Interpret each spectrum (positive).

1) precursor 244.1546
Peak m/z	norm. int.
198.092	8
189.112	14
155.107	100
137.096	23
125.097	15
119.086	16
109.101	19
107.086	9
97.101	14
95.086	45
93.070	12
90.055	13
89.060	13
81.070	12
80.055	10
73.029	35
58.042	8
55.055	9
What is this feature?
Ion formula C12H22NO4+; adduct and structure open. Retention 221 s.
Peaks: 55.055: C4H7+ | 73.029: C3H5O2+ | 81.070: C6H9+ | 89.060: C4H9O2+ | 93.070: C7H9+ | 95.086: C7H11+ | 97.101: C7H13+ | 107.086: C8H11+ | 109.101: C8H13+ | 119.086: C9H11+ | 125.097: C8H13O+ | 137.096: C9H13O+ | 155.107: C9H15O2+ (C3H7NO2 lost) | 189.112: C9H17O4+ (C3H5N lost)

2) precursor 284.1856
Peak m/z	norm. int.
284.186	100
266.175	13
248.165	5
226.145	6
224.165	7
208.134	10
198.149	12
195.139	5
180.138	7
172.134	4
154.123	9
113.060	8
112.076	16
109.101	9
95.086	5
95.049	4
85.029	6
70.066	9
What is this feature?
Ion formula C15H26NO4+; adduct and structure open. Retention 222 s.
Peaks: 70.066: C4H8N+ | 85.029: C4H5O2+ | 95.049: C6H7O+ | 95.086: C7H11+ | 109.101: C8H13+ | 112.076: C6H10NO+ | 113.060: C6H9O2+ | 154.123: C9H16NO+ | 172.134: C9H18NO2+ | 180.138: C11H18NO+ | 195.139: C12H19O2+ (C3H7NO2 lost) | 198.149: C11H20NO2+ (C4H6O2 lost) | 208.134: C12H18NO2+ (C3H8O2 lost) | 224.165: C13H22NO2+ (C2H4O2 lost) | 226.145: C12H20NO3+ (C3H6O lost) | 248.165: C15H22NO2+ (2 H2O lost) | 266.175: C15H24NO3+ (H2O lost) | 284.186: C15H26NO4+ (precursor)

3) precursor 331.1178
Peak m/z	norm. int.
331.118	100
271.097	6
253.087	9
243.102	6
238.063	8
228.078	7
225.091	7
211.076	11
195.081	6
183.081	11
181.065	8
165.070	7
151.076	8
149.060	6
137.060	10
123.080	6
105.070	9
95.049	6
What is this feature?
Ion C18H19O6+, likely [M+H]+ of C18H18O6; structure open. Retention 223 s.
Peaks: 95.049: C6H7O+ | 105.070: C8H9+ | 123.080: C8H11O+ | 137.060: C8H9O2+ | 149.060: C9H9O2+ | 151.076: C9H11O2+ | 165.070: C13H9+ | 181.065: C13H9O+ | 183.081: C13H11O+ | 195.081: C14H11O+ | 211.076: C14H11O2+ | 225.091: C15H13O2+ | 228.078: C14H12O3+• | 238.063: C15H10O3+• | 243.102: C15H15O3+ (C3H4O3 lost) | 253.087: C16H13O3+ (C2H6O3 lost) | 271.097: C16H15O4+ (C2H4O2 lost) | 331.118: C18H19O6+ (precursor)

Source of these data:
Species: Homo sapiens
Instrument: Q Exactive
Study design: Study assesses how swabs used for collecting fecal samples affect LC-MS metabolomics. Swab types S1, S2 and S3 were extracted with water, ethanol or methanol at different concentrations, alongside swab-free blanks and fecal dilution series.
Run details: method: C18 RP-UHPLC Q Exactive positive; swab type: S2; material: feces; extract: 90% methanol
Title: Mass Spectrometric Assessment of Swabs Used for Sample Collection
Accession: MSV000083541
